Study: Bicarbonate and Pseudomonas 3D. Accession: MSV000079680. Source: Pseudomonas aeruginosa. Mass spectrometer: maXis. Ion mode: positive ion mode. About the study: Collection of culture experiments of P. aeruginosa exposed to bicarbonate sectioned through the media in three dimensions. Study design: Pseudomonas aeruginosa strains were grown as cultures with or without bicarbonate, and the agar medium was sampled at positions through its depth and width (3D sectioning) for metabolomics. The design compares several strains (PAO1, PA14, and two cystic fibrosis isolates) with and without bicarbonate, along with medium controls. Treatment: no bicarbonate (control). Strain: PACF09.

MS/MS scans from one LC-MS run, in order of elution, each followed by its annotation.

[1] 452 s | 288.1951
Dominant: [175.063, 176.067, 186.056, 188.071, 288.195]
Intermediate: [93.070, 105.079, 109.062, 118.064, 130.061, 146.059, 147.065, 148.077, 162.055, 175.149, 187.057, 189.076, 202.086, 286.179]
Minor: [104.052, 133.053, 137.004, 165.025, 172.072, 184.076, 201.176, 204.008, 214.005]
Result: Composition C18H26NO2+; not identified further. Class: Quinolines and derivatives. (p = 0.98).
Assigned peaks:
  93.070 C7H9+ (loss of C11H17NO2)
  118.064 C8H8N+ (loss of C10H18O2)
  146.059 C9H8NO+ (loss of C9H18O)
  148.077 C9H10NO+ (loss of C9H16O)
  162.055 C9H8NO2+ (loss of C9H18)
  175.063 C10H9NO2+•
  188.071 C11H10NO2+ (loss of C7H16)
  202.086 C12H12NO2+ (loss of C6H14)
  288.195 C18H26NO2+ precursor

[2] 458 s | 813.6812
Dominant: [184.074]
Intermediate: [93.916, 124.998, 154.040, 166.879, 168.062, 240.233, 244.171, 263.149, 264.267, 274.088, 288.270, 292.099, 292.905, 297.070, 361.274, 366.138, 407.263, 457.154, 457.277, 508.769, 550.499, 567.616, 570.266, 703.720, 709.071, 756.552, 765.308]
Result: Level 3: SM 42:2;O2 | C47H93N2O6P | [M+H]+.
Assigned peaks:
  124.998 C4HN2O3+
  184.074 C5H15NO4P+
  240.233 C15H30NO+
  244.171 C16H22NO+
  264.267 C18H34N+
  288.270 C20H34N+
  567.616 C37H79N2O+

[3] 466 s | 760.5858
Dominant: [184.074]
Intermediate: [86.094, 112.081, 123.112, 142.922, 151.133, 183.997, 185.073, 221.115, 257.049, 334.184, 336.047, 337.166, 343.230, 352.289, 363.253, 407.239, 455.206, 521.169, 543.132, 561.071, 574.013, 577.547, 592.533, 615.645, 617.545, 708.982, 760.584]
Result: phosphatidylcholine; PC 34:1; C42H82NO8P; [M+H]+.
Assigned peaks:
  184.074 C5H15NO4P+
  363.253 C22H35O4+
  760.584 C42H83NO8P+ precursor

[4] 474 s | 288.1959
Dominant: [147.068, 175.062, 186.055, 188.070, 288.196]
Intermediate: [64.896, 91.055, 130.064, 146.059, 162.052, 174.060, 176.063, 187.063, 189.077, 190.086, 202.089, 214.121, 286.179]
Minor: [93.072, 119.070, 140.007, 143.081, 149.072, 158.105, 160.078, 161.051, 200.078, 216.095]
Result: Composition C18H26NO2+; not identified further. Class: Quinolines and derivatives. (p = 0.98).
Assigned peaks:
  91.055 C7H7+ (loss of C11H19NO2)
  130.064 C9H8N+ (loss of C9H18O2)
  146.059 C9H8NO+ (loss of C9H18O)
  147.068 C9H9NO+•
  175.062 C10H9NO2+•
  188.070 C11H10NO2+ (loss of C7H16)
  190.086 C11H12NO2+ (loss of C7H14)
  214.121 C14H16NO+ (loss of C4H10O)
  288.196 C18H26NO2+ precursor

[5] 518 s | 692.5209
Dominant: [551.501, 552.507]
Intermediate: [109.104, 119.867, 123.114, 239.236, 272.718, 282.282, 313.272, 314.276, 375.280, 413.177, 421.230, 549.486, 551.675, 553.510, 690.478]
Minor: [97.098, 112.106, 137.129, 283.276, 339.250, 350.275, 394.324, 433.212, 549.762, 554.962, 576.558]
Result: Fragments are those of a phosphatidylethanolamine. Mass fits PE 32:0, C37H74NO8P, as [M+H]+. Sum composition; the individual chains are not resolved.
Assigned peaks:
  239.236 C16H31O+
  313.272 C19H37O3+
  549.486 C35H65O4+ (loss of C2H10NO4P)
  551.501 C35H67O4+ (loss of C2H8NO4P)

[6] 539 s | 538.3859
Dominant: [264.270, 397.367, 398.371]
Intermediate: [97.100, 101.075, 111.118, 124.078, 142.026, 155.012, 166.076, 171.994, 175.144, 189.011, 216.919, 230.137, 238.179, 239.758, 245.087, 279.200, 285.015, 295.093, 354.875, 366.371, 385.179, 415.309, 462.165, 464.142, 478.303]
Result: Fragments are those of a lysophosphatidylethanolamine. Mass fits LPE 22:0, C27H56NO7P, as [M+H]+.
Assigned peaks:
  97.100 C7H13+
  111.118 C8H15+
  142.026 C2H9NO4P+
  230.137 C11H20NO4+
  238.179 C14H24NO2+
  264.270 C18H34N+
  295.093 C11H20O7P+
  366.371 C24H48NO+ (loss of C3H9O6P)
  397.367 C25H49O3+ (loss of C2H8NO4P)

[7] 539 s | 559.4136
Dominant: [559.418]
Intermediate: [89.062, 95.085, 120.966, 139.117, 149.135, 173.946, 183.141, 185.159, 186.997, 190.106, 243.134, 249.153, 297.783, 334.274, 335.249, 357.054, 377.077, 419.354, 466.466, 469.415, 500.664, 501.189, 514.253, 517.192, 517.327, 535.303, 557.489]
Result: No annotation.

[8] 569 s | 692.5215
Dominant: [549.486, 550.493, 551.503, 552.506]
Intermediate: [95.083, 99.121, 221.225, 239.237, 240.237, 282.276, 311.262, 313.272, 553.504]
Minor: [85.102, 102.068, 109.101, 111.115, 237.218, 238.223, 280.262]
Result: [M+H]+ of PE 32:0, C37H74NO8P (rule-based lipid annotation).
Assigned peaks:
  85.102 C6H13+
  221.225 C16H29+
  239.237 C16H31O+
  282.276 C18H36NO+
  313.272 C19H37O3+
  549.486 C35H65O4+ (loss of C2H10NO4P)
  550.493 C31H69NO4P+ (loss of C6H6O4)
  551.503 C35H67O4+ (loss of C2H8NO4P)

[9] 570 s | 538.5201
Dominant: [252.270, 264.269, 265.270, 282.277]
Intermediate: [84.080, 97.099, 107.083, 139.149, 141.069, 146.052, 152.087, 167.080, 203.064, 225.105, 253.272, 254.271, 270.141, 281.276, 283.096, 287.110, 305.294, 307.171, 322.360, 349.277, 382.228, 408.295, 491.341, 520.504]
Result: Lipid: Cer 18:1;O2/16:0 (C34H67NO3, [M+H]+).
Assigned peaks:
  84.080 C5H10N+
  252.270 C17H34N+
  264.269 C18H34N+
  282.277 C18H36NO+

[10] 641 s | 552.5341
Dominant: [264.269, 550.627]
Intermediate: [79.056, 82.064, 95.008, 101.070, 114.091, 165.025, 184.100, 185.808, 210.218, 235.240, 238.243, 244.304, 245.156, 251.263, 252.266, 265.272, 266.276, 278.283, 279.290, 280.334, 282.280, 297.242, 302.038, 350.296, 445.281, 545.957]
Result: ceramide; Cer 18:1;O2/17:0; C35H69NO3; [M+H]+. Double-bond positions are not determined.
Assigned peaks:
  82.064 C5H8N+
  114.091 C6H12NO+
  235.240 C17H31+
  264.269 C18H34N+
  278.283 C19H36N+
  282.280 C18H36NO+
  297.242 C18H33O3+

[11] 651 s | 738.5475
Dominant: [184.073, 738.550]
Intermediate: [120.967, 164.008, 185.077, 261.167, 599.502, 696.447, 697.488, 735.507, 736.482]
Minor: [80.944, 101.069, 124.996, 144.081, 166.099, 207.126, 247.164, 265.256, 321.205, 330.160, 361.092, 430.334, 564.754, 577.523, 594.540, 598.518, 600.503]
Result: Lipid: PC O-34:5 (C42H76NO7P, [M+H]+). Sum composition; the individual chains are not resolved.
Assigned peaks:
  120.967 C2H2O4P+
  144.081 C10H10N+
  184.073 C5H15NO4P+
  321.205 C19H29O4+
  430.334 C27H44NO3+
  598.518 C39H68NO3+ (loss of C3H9O4P)
  599.502 C39H67O4+ (loss of C3H10NO3P)
  738.550 C42H77NO7P+ precursor

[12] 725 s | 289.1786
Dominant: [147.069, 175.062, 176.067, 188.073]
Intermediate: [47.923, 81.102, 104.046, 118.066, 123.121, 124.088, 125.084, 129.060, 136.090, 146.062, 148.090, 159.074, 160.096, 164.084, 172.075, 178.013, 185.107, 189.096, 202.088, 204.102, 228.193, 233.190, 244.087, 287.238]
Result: No annotation.

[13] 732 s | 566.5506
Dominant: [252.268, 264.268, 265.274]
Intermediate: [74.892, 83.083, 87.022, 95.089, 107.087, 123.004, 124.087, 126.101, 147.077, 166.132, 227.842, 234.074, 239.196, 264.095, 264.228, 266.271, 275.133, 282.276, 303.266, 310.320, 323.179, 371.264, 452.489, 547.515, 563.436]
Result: ceramide; Cer 18:1;O2/18:0; C36H71NO3; [M+H]+.
Assigned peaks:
  252.268 C17H34N+
  264.268 C18H34N+
  303.266 C21H35O+

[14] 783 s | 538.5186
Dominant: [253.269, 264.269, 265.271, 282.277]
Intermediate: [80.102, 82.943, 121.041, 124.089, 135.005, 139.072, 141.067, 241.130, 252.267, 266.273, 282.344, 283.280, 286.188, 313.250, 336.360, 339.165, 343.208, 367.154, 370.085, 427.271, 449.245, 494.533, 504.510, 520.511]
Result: ceramide; Cer 18:1;O2/16:0; C34H67NO3; [M+H]+. Double-bond positions are not determined.
Assigned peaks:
  252.267 C17H34N+
  264.269 C18H34N+
  282.277 C18H36NO+
  336.360 C23H46N+
  494.533 C33H68NO+ (loss of CO2)
  520.511 C34H66NO2+ (loss of H2O)

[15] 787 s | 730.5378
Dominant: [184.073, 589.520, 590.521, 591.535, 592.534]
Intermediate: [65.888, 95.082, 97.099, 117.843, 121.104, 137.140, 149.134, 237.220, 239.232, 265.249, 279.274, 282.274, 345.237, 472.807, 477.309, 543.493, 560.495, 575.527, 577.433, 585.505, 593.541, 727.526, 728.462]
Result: Composition C40H77NO8P+; not identified further. (p = 1.00).
Assigned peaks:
  184.073 C5H15NO4P+
  237.220 C16H29O+
  589.520 C38H69O4+ (loss of C2H8NO4P)
  591.535 C38H71O4+ (loss of C2H6NO4P)

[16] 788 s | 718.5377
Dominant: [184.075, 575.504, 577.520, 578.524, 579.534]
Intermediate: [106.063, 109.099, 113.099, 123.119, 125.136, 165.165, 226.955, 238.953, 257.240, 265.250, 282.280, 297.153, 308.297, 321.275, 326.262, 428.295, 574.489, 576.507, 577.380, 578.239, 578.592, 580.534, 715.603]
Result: Composition C39H77NO8P+; not identified further. Class: Glycerophospholipids. (p = 0.98).
Assigned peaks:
  184.075 C12H10NO+
  282.280 C18H36NO+
  575.504 C37H67O4+ (loss of C2H10NO4P)
  576.507 C33H71NO4P+ (loss of C6H6O4)
  577.520 C37H69O4+ (loss of C2H8NO4P)
  579.534 C37H71O4+ (loss of C2H6NO4P)

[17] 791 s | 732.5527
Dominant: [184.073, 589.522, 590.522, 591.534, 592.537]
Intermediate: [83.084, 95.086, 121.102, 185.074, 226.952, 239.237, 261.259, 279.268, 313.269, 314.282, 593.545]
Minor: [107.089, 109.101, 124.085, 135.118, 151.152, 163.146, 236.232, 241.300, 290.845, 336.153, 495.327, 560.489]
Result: Composition C40H79NO8P+; not identified further. (p = 0.99).
Assigned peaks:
  95.086 C7H11+
  109.101 C8H13+
  121.102 C9H13+
  184.073 C5H15NO4P+
  239.237 C16H31O+
  279.268 C19H35O+
  314.282 C22H36N+
  589.522 C38H69O4+ (loss of C2H10NO4P)
  590.522 C34H73NO4P+ (loss of C6H6O4)
  591.534 C38H71O4+ (loss of C2H8NO4P)
